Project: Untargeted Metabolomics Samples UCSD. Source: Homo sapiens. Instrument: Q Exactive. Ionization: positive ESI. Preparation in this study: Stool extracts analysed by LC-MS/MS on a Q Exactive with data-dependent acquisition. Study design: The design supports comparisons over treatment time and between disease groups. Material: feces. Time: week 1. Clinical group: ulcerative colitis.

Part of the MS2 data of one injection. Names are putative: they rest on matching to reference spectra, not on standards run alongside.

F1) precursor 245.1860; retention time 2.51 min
69.0702 4 C5H9+
72.0810 10 C4H10N+
86.0965 100 C5H12N+
87.0998 5
132.1022 27 C6H14NO2+
211.0968 6
245.1861 6 C12H25N2O3+ precursor
ID: [M+H]+ of H-Leu-Ile-OH (C12H24N2O3); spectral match. CCC(C)C(NC(=O)C(N)CC(C)C)C(=O)O Stereochemistry is not determined.

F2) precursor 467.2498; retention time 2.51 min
86.0965 100 C5H12N+
87.0998 5
120.0809 29 C8H10N+
176.1072 20 C11H14NO+
187.1443 11 C9H19N2O2+
219.1339 21 C9H19N2O4+
221.1284 15 C12H17N2O2+
231.1127 19 C13H15N2O2+
249.1233 11 C13H17N2O3+
344.1967 8 C19H26N3O3+
ID: Likely formula C22H34N4O7 ([M+H]+, ion C22H35N4O7+).
Chance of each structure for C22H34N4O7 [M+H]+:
  CCC(C)C(NC(=O)C(NC(=O)C(N)Cc1ccccc1)C(C)O)C(=O)NC(CO)C(=O)O (in silico) 15%
  not listed 85%

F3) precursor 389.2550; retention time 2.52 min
57.0703 11 C4H9+
70.0654 14 C4H8N+
71.0858 14 C5H11+
72.0810 29 C4H10N+
84.0445 5 C4H6NO+
84.0809 6 C5H10N+
86.0965 43 C5H12N+
87.0999 4
89.0597 8
99.0918 5 C5H11N2+
110.0715 5 C5H8N3+
116.0709 5 C5H10NO2+
120.0810 11 C8H10N+
129.1023 10 C6H13N2O+
132.1022 4 C6H14NO2+
136.0759 5 C8H10NO+
149.0235 100 C8H5O3+
162.0760 10
167.0340 10
180.1023 5 C10H14NO2+
194.1058 6
195.1131 12 C10H15N2O2+
199.1808 8 C11H23N2O+
248.1523 15 C14H20N2O2+•
257.1287 6 C15H17N2O2+
265.1786 25 C14H23N3O2+•
266.1818 5
285.1235 8
346.1717 4
372.2288 5 C21H30N3O3+ (loss of NH3)
373.2235 9 C20H29N4O3+ (loss of CH4)
389.2554 27 C21H33N4O3+ precursor
ID: Ion C21H33N4O3+; neutral C21H32N4O3, RDBE 8; structure open.

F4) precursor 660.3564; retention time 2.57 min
60.0448 8 C2H6NO+
70.0654 27 C4H8N+
72.0810 20 C4H10N+
74.0603 4 C3H8NO+
86.0965 100 C5H12N+
157.0971 6 C7H13N2O2+
171.0765 4 C7H11N2O3+
173.0923 54 C7H13N2O3+
173.1286 57 C8H17N2O2+
174.1319 5
183.1133 6 C9H15N2O2+
185.0923 5 C8H13N2O3+
185.1651 31 C10H21N2O+
189.0872 5 C7H13N2O4+
201.1237 38 C9H17N2O3+
213.1599 17 C11H21N2O2+
215.1391 7 C10H19N2O3+
217.0819 13 C8H13N2O5+
233.1495 7 C10H21N2O4+
260.1241 20 C10H18N3O5+
270.1447 28 C12H20N3O4+
288.1554 16 C12H22N3O5+
330.1659 11 C14H24N3O6+
339.1662 5
357.1765 5
429.2341 4
ID: Likely formula C28H49N7O11 ([M+H]+, ion C28H50N7O11+).
Chance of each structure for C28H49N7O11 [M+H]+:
  CC(C)CC(NC(=O)C(N)CO)C(=O)NC(CO)C(=O)NC(CC(C)C)C(=O)NC(CO)C(=O)N1CCCC1C(=O)NCC(=O)O 47%
  not listed 53%

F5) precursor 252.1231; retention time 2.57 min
71.0494 6 C4H7O+ from *C(=O)CCC
123.0442 6 C7H7O2+
124.0759 8
136.0760 100 C8H10NO+ tyrosine immonium
137.0794 9
147.0443 6 C9H7O2+
165.0548 49 C9H9O3+ from *C(Cc1ccc(O)cc1)C(=O)O
182.0815 65 C9H12NO3+ from *NC(Cc1ccc(O)cc1)C(=O)O
183.0849 5
206.1178 9 C12H16NO2+ (loss of CH2O2)
212.1281 6
ID: Level 2: Tyr-C4:0 | C13H17NO4 | [M+H]+ | CCCC(=O)NC(Cc1ccc(O)cc1)C(=O)O

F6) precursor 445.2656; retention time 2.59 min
70.0654 6 C4H8N+
72.0810 24 C4H10N+
86.0965 100 C5H12N+
87.0998 5
130.0654 4 C9H8N+
159.0919 4 C10H11N2+
187.1080 52 C8H15N2O3+
199.1808 4 C11H23N2O+
215.1026 33 C9H15N2O4+
231.1703 33 C11H23N2O3+
258.1234 8
328.1865 5 C15H26N3O5+
ID: Likely formula C20H36N4O7 ([M+H]+, ion C20H37N4O7+).
Chance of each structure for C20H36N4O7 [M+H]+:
  CC(C)CC(NC(=O)C(NC(=O)C(N)CC(=O)O)C(C)C)C(=O)NC(C(=O)O)C(C)C (in silico) 16%
  CCC(C)C(NC(=O)C(NC(=O)C(N)CC(=O)O)C(C)C)C(=O)NC(C(=O)O)C(C)C (in silico) 3%
  not listed 81%

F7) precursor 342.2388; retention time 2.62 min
70.0654 96 C4H8N+
71.0687 4
72.0810 12 C4H10N+
86.0965 51 C5H12N+
183.1494 32 C10H19N2O+
185.1651 18
211.1442 19 C11H19N2O2+
213.1599 7
229.1546 100 C11H21N2O3+
230.1581 12
265.0858 5
342.2386 18 C17H32N3O4+ precursor
ID: diprotin A, C17H31N3O4, [M+H]+, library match (level 2). SMILES CCC(C)C(N)C(=O)N1CCCC1C(=O)NC(C(=O)O)C(C)CC Regioisomers cannot be ruled out by MS2.

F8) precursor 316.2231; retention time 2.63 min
70.0654 9 C4H8N+
84.0445 6 C4H6NO+
84.0808 8 C5H10N+
86.0965 100 C5H12N+
87.0998 5
120.0810 8 C8H10N+
129.1024 7 C6H13N2O+
130.0501 6 C5H8NO3+
132.1021 8 C6H14NO2+
157.1336 83 C8H17N2O+
158.1369 8
185.1287 29 C9H17N2O2+
188.0709 7
205.0973 6
ID: Likely formula C15H29N3O4 ([M+H]+, ion C15H30N3O4+).
Chance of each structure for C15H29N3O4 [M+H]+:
  Ala-Ile-Ile, CCC(C)C(NC(=O)C(NC(=O)C(C)N)C(C)CC)C(=O)O 8%
  Ala-Ile-Leu, CCC(C)C(NC(=O)C(C)N)C(=O)NC(CC(C)C)C(=O)O 6%
  Ala-Leu-Ile, CCC(C)C(NC(=O)C(CC(C)C)NC(=O)C(C)N)C(=O)O 5%
  Ala-Leu-Leu, CC(C)CC(NC(=O)C(CC(C)C)NC(=O)C(C)N)C(=O)O 3%
  not listed 78%

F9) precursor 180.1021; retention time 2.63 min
55.0547 29 C4H7+
59.0496 6 C3H7O+
80.0496 98 C5H6N+
81.0529 4
83.0493 12 C5H7O+ (loss of C5H7NO)
94.0651 9 C6H8N+ (loss of C4H6O2)
101.0598 49 C5H9O2+ (loss of C5H5N)
111.9685 25
112.9668 6
120.0809 7 C8H10N+ (loss of C2H4O2)
123.0805 8 C8H11O+ (loss of C2H3NO)
136.0760 18 C8H10NO+ (loss of C2H4O)
138.0917 5 C8H12NO+ (loss of C2H2O)
139.9634 7
150.0914 11 C9H12NO+ (loss of CH2O)
157.9738 4
164.0706 27 C9H10NO2+ (loss of CH4)
180.1021 100 C10H14NO2+ precursor
ID: Best ion formula, uncertain: C10H14NO2+.

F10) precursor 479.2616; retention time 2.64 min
70.0654 10 C4H8N+
72.0810 9 C4H10N+
84.0445 4 C4H6NO+
86.0965 11 C5H12N+
110.0714 100 C5H8N3+
111.0747 5
120.0809 7 C8H10N+
156.0768 5 C6H10N3O2+
183.1130 6 C9H15N2O2+
251.1501 5
269.1607 12 C12H21N4O3+
320.1714 5 C15H22N5O3+
348.1664 13 C16H22N5O4+
479.2610 11 C22H35N6O6+ precursor
ID: Ion formula C22H35N6O6+; adduct and structure open.

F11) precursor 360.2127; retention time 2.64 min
70.0654 72 C4H8N+
72.0811 23 C4H10N+
84.0809 5 C5H10N+
86.0965 81 C5H12N+
104.0529 7
116.0707 12 C5H10NO2+
120.0810 28 C8H10N+
124.0760 6 C7H10NO+
132.1022 16 C6H14NO2+
141.1025 8 C7H13N2O+
143.1181 24 C7H15N2O+
148.0759 10 C9H10NO+
156.1020 6 C8H14NO2+
158.0999 7
175.0866 7 C10H11N2O+
183.1131 10 C9H15N2O2+
186.1241 7 C8H16N3O2+
189.1234 5 C8H17N2O3+
200.1395 7 C9H18N3O2+
201.1238 100 C9H17N2O3+
202.1272 9
203.1218 10
213.1235 26 C10H17N2O3+
215.1390 22 C10H19N2O3+
217.1335 18 C13H17N2O+
219.0765 5
229.1184 18 C10H17N2O4+
236.1030 10
245.1284 15 C14H17N2O2+
273.1597 7
ID: Likely formula C16H29N3O6 ([M+H]+, ion C16H30N3O6+).
Chance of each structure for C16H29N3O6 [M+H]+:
  Ile-Asp-Ile, CCC(C)C(N)C(=O)NC(CC(=O)O)C(=O)NC(C(=O)O)C(C)CC 13%
  Leu-Asp-Ile, CCC(C)C(NC(=O)C(CC(=O)O)NC(=O)C(N)CC(C)C)C(=O)O 8%
  Ile-Asp-Leu, CCC(C)C(N)C(=O)NC(CC(=O)O)C(=O)NC(CC(C)C)C(=O)O 6%
  Leu-Asp-Leu, CC(C)CC(N)C(=O)NC(CC(=O)O)C(=O)NC(CC(C)C)C(=O)O 6%
  not listed 67%

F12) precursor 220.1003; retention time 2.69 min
56.0500 26 C3H6N+
61.0111 6 C2H5S+
71.0494 13 C4H7O+ from *C(=O)CCC
72.0811 6
90.9766 7
104.0529 94 C4H10NS+
105.0563 4
120.0809 16
126.0914 12 C7H12NO+ (loss of C2H6O2S)
133.0320 40 C5H9O2S+ from *C(CCSC)C(=O)O
150.0585 100 C5H12NO2S+ from *NC(CCSC)C(=O)O
172.0969 36 C8H14NO3+ (loss of CH4S)
174.0951 5 C8H16NOS+ (loss of CH2O2)
ID: [M+H]+, C9H17NO3S, CCCC(=O)NC(CCSC)C(=O)O, Met-C4:0 [level 2]

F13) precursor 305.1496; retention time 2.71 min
72.0810 10 C4H10N+
124.0760 7 C7H10NO+
136.0760 22 C8H10NO+
138.0917 8 C8H12NO+
164.0706 100 C9H10NO2+
165.0741 10
182.0815 36 C9H12NO3+
188.0709 11 C11H10NO2+
205.0974 5 C11H13N2O2+
ID: Ion formula C16H21N2O4+; adduct and structure open.

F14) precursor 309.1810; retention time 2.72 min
86.0965 16 C5H12N+
119.0493 5 C8H7O+
136.0760 100 C8H10NO+
137.0793 9
146.1177 26 C7H16NO2+
309.1808 5 C16H25N2O4+ precursor
ID: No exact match. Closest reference: H-Tyr-Leu-OH, CC(C)CC(NC(=O)C(N)Cc1ccc(O)cc1)C(=O)O ([M+H]+ 295.1652), shifted by +14.0157 (+CH2). Likely C16H24N2O4, observed as [M+H]+. Most simply one more CH2 (methylated form or homolog), position undetermined.

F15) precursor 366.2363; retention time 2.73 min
60.0448 5 C2H6NO+
70.0655 4 C4H8N+
86.0965 30 C5H12N+
87.0553 7 C3H7N2O+
120.0809 9 C8H10N+
124.0758 10 C7H10NO+
128.1072 7 C7H14NO+
154.0838 5 C6H13NNaO2+
164.0707 5 C9H10NO2+
166.0864 8 C9H12NO2+
173.1287 100 C8H17N2O2+
174.1320 9
182.0816 10 C9H12NO3+
201.1238 16 C9H17N2O3+
253.1526 7 C11H22N2NaO3+
267.1677 17 C12H24N2NaO3+ (loss of C5H9NO)
324.1893 9 C14H27N3NaO4+ (loss of C3H6)
366.2365 29 C17H33N3NaO4+ precursor
ID: Likely formula C17H33N3O4 ([M+Na]+, ion C17H33N3NaO4+).

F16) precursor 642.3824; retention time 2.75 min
70.0654 46 C4H8N+
72.0810 6 C4H10N+
74.0603 26 C3H8NO+
83.0604 10 C4H7N2+
84.0445 24 C4H6NO+
84.0808 5 C5H10N+
86.0965 92 C5H12N+
101.0710 35 C4H9N2O+
102.0551 5 C4H8NO2+
129.0660 9 C5H9N2O2+
141.0659 5 C6H9N2O2+
159.0916 9 C10H11N2+
169.1335 7 C9H17N2O+
187.1080 100 C8H15N2O3+
187.1442 7 C9H19N2O2+
188.1113 8
196.1448 26 C10H18N3O+
197.1289 30 C10H17N2O2+
214.1552 32 C10H20N3O2+
215.1391 6 C10H19N2O3+
224.1394 15 C11H18N3O2+
225.1234 31 C11H17N2O3+
242.1498 55 C11H20N3O3+
243.1535 6
281.1606 6
300.1917 9 C14H26N3O4+
307.1765 15 C15H23N4O3+
308.1606 13 C15H22N3O4+
325.1869 53
326.1709 13 C15H24N3O5+
326.1904 8
343.1974 26
344.2003 6
393.2495 5
438.2710 20
456.2811 8 C21H38N5O6+
ID: Likely formula C29H51N7O9 ([M+H]+, ion C29H52N7O9+). Likely class: Carboxylic acids and derivatives.

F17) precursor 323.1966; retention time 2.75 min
69.0702 5 C5H9+
86.0965 18 C5H12N+
96.0444 22 C5H6NO+
124.0759 23 C7H10NO+
132.1022 6 C6H14NO2+
136.0760 9 C8H10NO+
140.1072 5 C8H14NO+
164.0706 100 C9H10NO2+
165.0741 11
182.0815 84 C9H12NO3+
183.0849 9
262.1185 6
323.1965 50 C17H27N2O4+ precursor
ID: Formula only (level 4): C17H26N2O4, [M+H]+.

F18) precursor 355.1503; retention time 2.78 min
70.0655 8 C4H8N+
72.0811 7 C4H10N+
86.0966 12 C5H12N+
124.0759 100 C7H10NO+
125.0837 64
126.0916 17 C7H12NO+
138.0917 5 C8H12NO+
166.0866 14 C9H12NO2+
180.1021 4 C10H14NO2+
182.0810 5 C9H12NO3+
190.0865 7 C11H12NO2+
194.1180 8 C11H16NO2+
210.1127 25 C11H16NO3+
211.1202 6
212.1282 13 C11H18NO3+
214.0533 6
218.0812 7 C12H12NO3+
259.1076 8 C14H15N2O3+ (loss of C2H8O4)
277.1187 9 C14H17N2O4+ (loss of C2H6O3)
319.1288 17 C16H19N2O5+ (loss of 2 H2O)
337.1399 8 C16H21N2O6+ (loss of H2O)
338.1599 22
ID: Ion C16H23N2O7+; neutral C16H22N2O7, RDBE 7; structure open.
